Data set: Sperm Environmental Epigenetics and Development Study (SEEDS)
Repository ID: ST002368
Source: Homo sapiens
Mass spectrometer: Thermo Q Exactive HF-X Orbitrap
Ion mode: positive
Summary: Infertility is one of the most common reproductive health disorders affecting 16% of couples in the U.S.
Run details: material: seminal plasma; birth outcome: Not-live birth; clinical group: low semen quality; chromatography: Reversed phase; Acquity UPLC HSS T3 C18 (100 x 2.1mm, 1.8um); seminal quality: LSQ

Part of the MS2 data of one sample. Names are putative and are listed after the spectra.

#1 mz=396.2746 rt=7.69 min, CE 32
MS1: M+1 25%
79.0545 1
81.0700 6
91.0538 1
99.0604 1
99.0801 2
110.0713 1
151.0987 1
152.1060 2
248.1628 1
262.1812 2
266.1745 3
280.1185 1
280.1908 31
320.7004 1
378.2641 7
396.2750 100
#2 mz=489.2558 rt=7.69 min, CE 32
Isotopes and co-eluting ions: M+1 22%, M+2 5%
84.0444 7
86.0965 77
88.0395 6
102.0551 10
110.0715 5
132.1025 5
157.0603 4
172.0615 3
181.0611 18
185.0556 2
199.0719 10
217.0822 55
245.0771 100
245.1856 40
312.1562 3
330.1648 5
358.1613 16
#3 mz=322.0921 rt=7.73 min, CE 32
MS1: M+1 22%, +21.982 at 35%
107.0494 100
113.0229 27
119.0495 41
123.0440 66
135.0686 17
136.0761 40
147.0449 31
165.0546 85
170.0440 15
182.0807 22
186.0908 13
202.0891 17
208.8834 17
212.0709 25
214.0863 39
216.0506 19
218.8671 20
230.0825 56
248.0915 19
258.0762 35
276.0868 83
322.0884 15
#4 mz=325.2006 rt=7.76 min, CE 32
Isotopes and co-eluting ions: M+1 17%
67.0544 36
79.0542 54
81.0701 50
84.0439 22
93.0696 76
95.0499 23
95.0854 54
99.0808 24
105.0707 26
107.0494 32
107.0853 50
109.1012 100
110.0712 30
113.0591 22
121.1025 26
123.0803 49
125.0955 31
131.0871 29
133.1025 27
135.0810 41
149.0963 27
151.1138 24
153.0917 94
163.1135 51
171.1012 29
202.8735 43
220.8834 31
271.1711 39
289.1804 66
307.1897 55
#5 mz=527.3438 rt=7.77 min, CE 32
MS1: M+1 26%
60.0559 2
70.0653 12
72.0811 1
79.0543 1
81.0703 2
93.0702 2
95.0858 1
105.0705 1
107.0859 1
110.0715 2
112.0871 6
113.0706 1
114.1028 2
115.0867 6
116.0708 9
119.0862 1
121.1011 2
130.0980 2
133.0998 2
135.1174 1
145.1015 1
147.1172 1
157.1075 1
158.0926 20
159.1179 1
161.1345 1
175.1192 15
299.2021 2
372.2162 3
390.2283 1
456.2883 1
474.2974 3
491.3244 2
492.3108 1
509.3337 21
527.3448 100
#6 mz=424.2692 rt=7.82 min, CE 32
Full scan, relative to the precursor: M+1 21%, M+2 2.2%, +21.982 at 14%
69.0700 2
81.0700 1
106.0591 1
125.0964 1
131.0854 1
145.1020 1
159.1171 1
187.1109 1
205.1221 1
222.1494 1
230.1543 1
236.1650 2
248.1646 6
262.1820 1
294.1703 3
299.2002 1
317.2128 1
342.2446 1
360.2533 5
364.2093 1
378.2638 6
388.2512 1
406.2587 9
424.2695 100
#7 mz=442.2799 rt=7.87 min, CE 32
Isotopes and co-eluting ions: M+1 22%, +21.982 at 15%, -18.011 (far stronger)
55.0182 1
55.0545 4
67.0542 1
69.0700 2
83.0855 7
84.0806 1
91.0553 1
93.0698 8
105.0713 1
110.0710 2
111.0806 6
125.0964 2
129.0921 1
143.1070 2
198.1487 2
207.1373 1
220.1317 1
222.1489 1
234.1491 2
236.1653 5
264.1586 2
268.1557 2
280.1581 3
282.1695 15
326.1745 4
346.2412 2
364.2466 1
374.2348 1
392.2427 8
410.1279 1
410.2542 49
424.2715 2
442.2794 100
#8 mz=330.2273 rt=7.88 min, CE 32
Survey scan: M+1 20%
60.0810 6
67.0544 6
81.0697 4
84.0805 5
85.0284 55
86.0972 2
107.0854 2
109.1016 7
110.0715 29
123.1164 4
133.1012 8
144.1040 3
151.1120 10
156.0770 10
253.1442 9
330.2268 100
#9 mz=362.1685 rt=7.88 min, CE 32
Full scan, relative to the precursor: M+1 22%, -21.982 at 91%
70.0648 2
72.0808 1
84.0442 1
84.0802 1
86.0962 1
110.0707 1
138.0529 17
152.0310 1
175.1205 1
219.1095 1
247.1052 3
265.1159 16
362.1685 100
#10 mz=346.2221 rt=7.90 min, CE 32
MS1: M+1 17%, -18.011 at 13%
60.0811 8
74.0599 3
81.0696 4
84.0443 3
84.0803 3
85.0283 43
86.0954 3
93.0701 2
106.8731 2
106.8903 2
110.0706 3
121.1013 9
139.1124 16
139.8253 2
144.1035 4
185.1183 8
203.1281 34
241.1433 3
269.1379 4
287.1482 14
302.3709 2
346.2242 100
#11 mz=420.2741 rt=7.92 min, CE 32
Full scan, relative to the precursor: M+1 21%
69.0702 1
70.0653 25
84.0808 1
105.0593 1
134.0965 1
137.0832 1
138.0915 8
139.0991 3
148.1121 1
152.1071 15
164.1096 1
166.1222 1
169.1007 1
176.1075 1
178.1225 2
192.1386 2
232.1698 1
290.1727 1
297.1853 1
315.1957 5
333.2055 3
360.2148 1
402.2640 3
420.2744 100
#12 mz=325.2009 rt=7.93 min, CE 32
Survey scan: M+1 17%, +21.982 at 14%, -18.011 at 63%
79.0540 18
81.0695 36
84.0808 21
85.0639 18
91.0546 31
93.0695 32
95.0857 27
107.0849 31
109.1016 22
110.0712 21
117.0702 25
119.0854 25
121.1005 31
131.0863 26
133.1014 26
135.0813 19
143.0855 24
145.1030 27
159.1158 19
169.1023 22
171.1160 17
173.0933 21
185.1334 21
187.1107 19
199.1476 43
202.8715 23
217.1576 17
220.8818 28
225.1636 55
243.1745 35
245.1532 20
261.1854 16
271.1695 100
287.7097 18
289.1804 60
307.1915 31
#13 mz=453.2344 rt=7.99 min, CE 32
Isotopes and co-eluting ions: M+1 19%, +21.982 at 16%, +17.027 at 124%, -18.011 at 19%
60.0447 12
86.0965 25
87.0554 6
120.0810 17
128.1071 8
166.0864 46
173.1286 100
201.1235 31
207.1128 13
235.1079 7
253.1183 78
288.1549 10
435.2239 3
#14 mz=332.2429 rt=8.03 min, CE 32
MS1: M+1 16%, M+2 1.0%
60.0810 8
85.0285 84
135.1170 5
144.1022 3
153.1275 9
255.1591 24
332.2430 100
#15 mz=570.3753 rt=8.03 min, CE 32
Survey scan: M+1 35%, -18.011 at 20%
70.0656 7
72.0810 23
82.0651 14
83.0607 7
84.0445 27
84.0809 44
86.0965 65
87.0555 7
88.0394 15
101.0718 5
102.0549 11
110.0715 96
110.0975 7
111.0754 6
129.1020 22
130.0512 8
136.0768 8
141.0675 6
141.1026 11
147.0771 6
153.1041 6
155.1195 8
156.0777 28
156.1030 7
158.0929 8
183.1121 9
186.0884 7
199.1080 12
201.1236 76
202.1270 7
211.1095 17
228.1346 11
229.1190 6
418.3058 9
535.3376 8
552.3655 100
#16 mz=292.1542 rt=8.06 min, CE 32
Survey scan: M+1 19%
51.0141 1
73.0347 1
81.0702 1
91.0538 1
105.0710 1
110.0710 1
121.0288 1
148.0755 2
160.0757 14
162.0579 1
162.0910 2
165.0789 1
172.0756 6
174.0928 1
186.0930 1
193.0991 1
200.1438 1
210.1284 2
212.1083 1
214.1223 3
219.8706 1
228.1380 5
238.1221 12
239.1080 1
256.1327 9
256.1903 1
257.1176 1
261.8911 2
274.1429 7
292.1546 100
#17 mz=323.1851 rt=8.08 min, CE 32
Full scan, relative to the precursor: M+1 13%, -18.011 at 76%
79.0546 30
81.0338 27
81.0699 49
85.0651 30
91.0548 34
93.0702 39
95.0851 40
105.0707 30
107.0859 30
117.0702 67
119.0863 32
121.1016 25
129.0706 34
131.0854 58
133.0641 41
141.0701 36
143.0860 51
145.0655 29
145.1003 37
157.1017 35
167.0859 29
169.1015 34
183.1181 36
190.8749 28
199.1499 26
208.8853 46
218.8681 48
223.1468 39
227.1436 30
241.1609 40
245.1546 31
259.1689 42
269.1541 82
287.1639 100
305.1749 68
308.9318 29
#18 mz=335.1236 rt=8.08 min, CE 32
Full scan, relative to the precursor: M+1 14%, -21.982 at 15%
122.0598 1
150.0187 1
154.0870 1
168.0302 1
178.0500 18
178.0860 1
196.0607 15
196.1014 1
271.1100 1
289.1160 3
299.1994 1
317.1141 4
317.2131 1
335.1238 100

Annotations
1 (396.2746): Best ion formula, uncertain: C22H38NO5+. Confidence 0.66.
Peaks: m/z 396.2750 precursor | m/z 378.2641 C22H36NO4+ loss of H2O | m/z 280.1908 C16H26NO3+ | m/z 266.1745 C15H24NO3+ | m/z 262.1812 C16H24NO2+ | m/z 99.0801 C6H11O+ | m/z 81.0700 C6H9+
2 (489.2558): Likely formula C21H36N4O9 ([M+H]+, ion C21H37N4O9+). Likely class: Polypeptides. Confidence 1.00.
Peaks: m/z 358.1613 C15H24N3O7+ | m/z 245.1856 C12H25N2O3+ | m/z 245.0771 C9H13N2O6+ | m/z 217.0822 C8H13N2O5+ | m/z 199.0719 C8H11N2O4+ | m/z 181.0611 C8H9N2O3+ | m/z 132.1025 C6H14NO2+ | m/z 110.0715 C5H8N3+ | m/z 102.0551 C4H8NO2+ | m/z 88.0395 C3H6NO2+ | m/z 86.0965 C5H12N+ | m/z 84.0444 C4H6NO+
3 (322.0921): Likely formula C15H15NO7 ([M+H]+, ion C15H16NO7+). Likely class: Carboxylic acids and derivatives. Confidence 0.89.
Peaks: m/z 276.0868 C14H14NO5+ loss of CH2O2 | m/z 258.0762 C14H12NO4+ loss of CH2O2 + H2O | m/z 248.0915 C13H14NO4+ loss of C2H2O3 | m/z 216.0506 C8H10NO6+ | m/z 214.0863 C13H12NO2+ | m/z 212.0709 C13H10NO2+ | m/z 186.0908 C12H12NO+ | m/z 182.0807 C9H12NO3+ | m/z 170.0440 C7H8NO4+ | m/z 165.0546 C9H9O3+ | m/z 147.0449 C9H7O2+ | m/z 136.0761 C8H10NO+ | m/z 135.0686 C8H9NO+• | m/z 123.0440 C7H7O2+ | m/z 119.0495 C8H7O+ | m/z 113.0229 C5H5O3+ | m/z 107.0494 C7H7O+
4 (325.2006): No annotation.
5 (527.3438): Likely formula C26H46N4O7 ([M+H]+, ion C26H47N4O7+).
Peaks: m/z 527.3448 precursor | m/z 509.3337 C26H45N4O6+ loss of H2O | m/z 491.3244 C26H43N4O5+ loss of 2 H2O | m/z 474.2974 C26H40N3O5+ loss of 2 H2O + NH3 | m/z 175.1192 C6H15N4O2+ | m/z 159.1179 C12H15+ | m/z 158.0926 C6H12N3O2+ | m/z 147.1172 C11H15+ | m/z 145.1015 C11H13+ | m/z 135.1174 C10H15+ | m/z 130.0980 C5H12N3O+ | m/z 121.1011 C9H13+ | m/z 119.0862 C9H11+ | m/z 116.0708 C5H10NO2+ | m/z 115.0867 C5H11N2O+ | m/z 114.1028 C5H12N3+ | m/z 113.0706 C5H9N2O+ | m/z 112.0871 C5H10N3+ | m/z 110.0715 C5H8N3+ | m/z 107.0859 C8H11+ | m/z 105.0705 C8H9+ | m/z 95.0858 C7H11+ | m/z 93.0702 C7H9+ | m/z 81.0703 C6H9+ | m/z 79.0543 C6H7+ | m/z 72.0811 C4H10N+ | m/z 70.0653 C4H8N+
6 (424.2692): Likely formula C23H37NO6 ([M+H]+, ion C23H38NO6+). Confidence 0.79.
Peaks: m/z 424.2695 precursor | m/z 406.2587 C23H36NO5+ loss of H2O | m/z 378.2638 C22H36NO4+ loss of CH2O2 | m/z 360.2533 C22H34NO3+ loss of CH2O2 + H2O | m/z 299.2002 C20H27O2+ | m/z 294.1703 C16H24NO4+ | m/z 248.1646 C15H22NO2+ | m/z 236.1650 C14H22NO2+ | m/z 230.1543 C15H20NO+ | m/z 222.1494 C13H20NO2+ | m/z 205.1221 C13H17O2+ | m/z 159.1171 C12H15+ | m/z 145.1020 C11H13+ | m/z 131.0854 C10H11+ | m/z 125.0964 C8H13O+ | m/z 81.0700 C6H9+ | m/z 69.0700 C5H9+
7 (442.2799): Best ion formula, uncertain: C23H40NO7+.
Peaks: m/z 442.2794 precursor | m/z 410.2542 C22H36NO6+ loss of CH4O | m/z 392.2427 C22H34NO5+ loss of CH6O2 | m/z 326.1745 C20H24NO3+ | m/z 282.1695 C15H24NO4+ | m/z 236.1653 C14H22NO2+ | m/z 234.1491 C14H20NO2+ | m/z 111.0806 C7H11O+ | m/z 93.0698 C7H9+ | m/z 83.0855 C6H11+ | m/z 55.0545 C4H7+
8 (330.2273): acylcarnitine; CAR 10:1;O; C17H31NO5; [M+H]+. The places of the oxygens and of any double bond are not determined.
Peaks: m/z 330.2268 precursor | m/z 253.1442 C14H21O4+ loss of C3H11NO | m/z 151.1120 C10H15O+ | m/z 133.1012 C10H13+ | m/z 123.1164 C9H15+ | m/z 109.1016 C8H13+ | m/z 86.0972 C5H12N+ | m/z 85.0284 C4H5O2+ | m/z 84.0805 C5H10N+ | m/z 81.0697 C6H9+ | m/z 67.0544 C5H7+ | m/z 60.0810 C3H10N+
9 (362.1685): Likely formula C16H25N3O5 ([M+Na]+, ion C16H25N3NaO5+). Confidence 0.98.
Ranked candidates for C16H25N3O5 [M+Na]+: CCC(C)C(NC(=O)C1CCC(=O)N1)C(=O)N1CCCC1C(=O)O, p=29% | CC(C)CC(NC(=O)C1CCC(=O)N1)C(=O)N1CCCC1C(=O)O, p=26% | none of these, p=45%
Peaks: m/z 362.1685 precursor | m/z 265.1159 C11H18N2NaO4+ loss of C5H7NO | m/z 247.1052 C11H16N2NaO3+ | m/z 138.0529 C5H9NNaO2+ | m/z 86.0962 C5H12N+ | m/z 84.0442 C4H6NO+ | m/z 72.0808 C4H10N+ | m/z 70.0648 C4H8N+
10 (346.2221): CAR 10:1;O2, C17H31NO6, [M+H]+; acylcarnitine by its class-specific fragments. The places of the oxygens and of any double bond are not determined.
Peaks: m/z 346.2242 precursor | m/z 287.1482 C14H23O6+ loss of C3H9N | m/z 269.1379 C14H21O5+ loss of C3H11NO | m/z 241.1433 C13H21O4+ | m/z 203.1281 C10H19O4+ | m/z 185.1183 C10H17O3+ | m/z 139.1124 C9H15O+ | m/z 121.1013 C9H13+ | m/z 93.0701 C7H9+ | m/z 85.0283 C4H5O2+ | m/z 84.0803 C5H10N+ | m/z 84.0443 C4H6NO+ | m/z 81.0696 C6H9+ | m/z 74.0599 C3H8NO+ | m/z 60.0811 C3H10N+
11 (420.2741): Best ion formula, uncertain: C24H38NO5+. Confidence 0.83.
Peaks: m/z 420.2744 precursor | m/z 402.2640 C24H36NO4+ loss of H2O | m/z 333.2055 C20H29O4+ loss of C4H9NO | m/z 315.1957 C20H27O3+ | m/z 192.1386 C12H18NO+ | m/z 178.1225 C11H16NO+ | m/z 176.1075 C11H14NO+ | m/z 152.1071 C9H14NO+ | m/z 138.0915 C8H12NO+ | m/z 70.0653 C4H8N+
12 (325.2009): Ion C18H29O5+; neutral C18H28O5, RDBE 5; structure open.
Peaks: m/z 307.1915 C18H27O4+ loss of H2O | m/z 289.1804 C18H25O3+ loss of 2 H2O | m/z 271.1695 C18H23O2+ loss of 3 H2O | m/z 261.1854 C17H25O2+ loss of CH2O2 + H2O | m/z 245.1532 C16H21O2+ loss of C2H8O3 | m/z 243.1745 C17H23O+ loss of CH6O4 | m/z 225.1636 C17H21+ | m/z 199.1476 C15H19+ | m/z 171.1160 C13H15+ | m/z 169.1023 C13H13+ | m/z 143.0855 C11H11+ | m/z 135.0813 C9H11O+ | m/z 133.1014 C10H13+ | m/z 131.0863 C10H11+ | m/z 121.1005 C9H13+ | m/z 119.0854 C9H11+ | m/z 117.0702 C9H9+ | m/z 109.1016 C8H13+ | m/z 107.0849 C8H11+ | m/z 95.0857 C7H11+ | m/z 93.0695 C7H9+ | m/z 91.0546 C7H7+ | m/z 85.0639 C5H9O+ | m/z 81.0695 C6H9+ | m/z 79.0540 C6H7+
13 (453.2344): Likely formula C21H32N4O7 ([M+H]+, ion C21H33N4O7+). Likely class: Polypeptides.
Ranked candidates for C21H32N4O7 [M+H]+: CCC(C)C(NC(=O)C(N)CO)C(=O)NC(CO)C(=O)NC(Cc1ccccc1)C(=O)O (in silico), p=15% | CC(C)CC(NC(=O)C(N)CO)C(=O)NC(CO)C(=O)NC(Cc1ccccc1)C(=O)O (in silico), p=3% | none of these, p=82%
Peaks: m/z 288.1549 C12H22N3O5+ | m/z 253.1183 C12H17N2O4+ | m/z 235.1079 C12H15N2O3+ | m/z 207.1128 C11H15N2O2+ | m/z 201.1235 C9H17N2O3+ | m/z 173.1286 C8H17N2O2+ | m/z 166.0864 C9H12NO2+ | m/z 128.1071 C7H14NO+ | m/z 120.0810 C8H10N+ | m/z 87.0554 C3H7N2O+ | m/z 86.0965 C5H12N+ | m/z 60.0447 C2H6NO+
14 (332.2429): Lipid: CAR 10:0;O (C17H33NO5, [M+H]+).
Peaks: m/z 332.2430 precursor | m/z 255.1591 C14H23O4+ loss of C3H11NO | m/z 153.1275 C10H17O+ | m/z 135.1170 C10H15+ | m/z 85.0285 C4H5O2+ | m/z 60.0810 C3H10N+
15 (570.3753): C29H52N3O8+ fits the precursor and fragments; [M+H]+ of C29H51N3O8. Structure not assigned.
Peaks: m/z 552.3655 C29H50N3O7+ loss of H2O | m/z 535.3376 C29H47N2O7+ loss of H2O + NH3 | m/z 418.3058 C24H40N3O3+ | m/z 229.1190 C10H17N2O4+ | m/z 228.1346 C10H18N3O3+ | m/z 201.1236 C9H17N2O3+ | m/z 199.1080 C9H15N2O3+ | m/z 183.1121 C9H15N2O2+ | m/z 158.0929 C6H12N3O2+ | m/z 156.1030 C8H14NO2+ | m/z 156.0777 C6H10N3O2+ | m/z 147.0771 C5H11N2O3+ | m/z 141.1026 C7H13N2O+ | m/z 129.1020 C6H13N2O+ | m/z 110.0975 C7H12N+ | m/z 110.0715 C5H8N3+ | m/z 102.0549 C4H8NO2+ | m/z 101.0718 C4H9N2O+ | m/z 88.0394 C3H6NO2+ | m/z 87.0555 C3H7N2O+ | m/z 86.0965 C5H12N+ | m/z 84.0809 C5H10N+ | m/z 84.0445 C4H6NO+ | m/z 83.0607 C4H7N2+ | m/z 82.0651 C5H8N+ | m/z 72.0810 C4H10N+ | m/z 70.0656 C4H8N+
16 (292.1542): The ion is C16H22NO4+. Confidence 0.98.
Peaks: m/z 292.1546 precursor | m/z 257.1176 C16H17O3+ loss of H2O + NH3 | m/z 256.1327 C16H18NO2+ loss of 2 H2O | m/z 238.1221 C16H16NO+ loss of 3 H2O | m/z 228.1380 C15H18NO+ loss of CH2O2 + H2O | m/z 214.1223 C14H16NO+ loss of C2H6O3 | m/z 210.1284 C15H16N+ loss of CH6O4 | m/z 200.1438 C14H18N+ loss of C2H4O4 | m/z 172.0756 C11H10NO+ | m/z 162.0910 C10H12NO+ | m/z 160.0757 C10H10NO+ | m/z 148.0755 C9H10NO+ | m/z 121.0288 C7H5O2+ | m/z 91.0538 C7H7+ | m/z 81.0702 C6H9+
17 (323.1851): Best ion formula, uncertain: C18H27O5+. Confidence 0.83.
Peaks: m/z 305.1749 C18H25O4+ loss of H2O | m/z 287.1639 C18H23O3+ loss of 2 H2O | m/z 269.1541 C18H21O2+ loss of 3 H2O | m/z 259.1689 C17H23O2+ loss of CH2O2 + H2O | m/z 245.1546 C16H21O2+ loss of C2H6O3 | m/z 227.1436 C16H19O+ loss of C2H8O4 | m/z 169.1015 C13H13+ | m/z 167.0859 C13H11+ | m/z 157.1017 C12H13+ | m/z 145.0655 C10H9O+ | m/z 143.0860 C11H11+ | m/z 141.0701 C11H9+ | m/z 133.0641 C9H9O+ | m/z 131.0854 C10H11+ | m/z 129.0706 C10H9+ | m/z 121.1016 C9H13+ | m/z 119.0863 C9H11+ | m/z 117.0702 C9H9+ | m/z 107.0859 C8H11+ | m/z 105.0707 C8H9+ | m/z 95.0851 C7H11+ | m/z 93.0702 C7H9+ | m/z 91.0548 C7H7+ | m/z 85.0651 C5H9O+ | m/z 81.0699 C6H9+ | m/z 81.0338 C5H5O+ | m/z 79.0546 C6H7+
18 (335.1236): The ion is C16H19N2O6+.
Peaks: m/z 335.1238 precursor | m/z 317.1141 C16H17N2O5+ loss of H2O | m/z 196.0607 C9H10NO4+ | m/z 178.0860 C10H12NO2+ | m/z 178.0500 C9H8NO3+ | m/z 168.0302 C7H6NO4+ | m/z 150.0187 C7H4NO3+ | m/z 122.0598 C7H8NO+
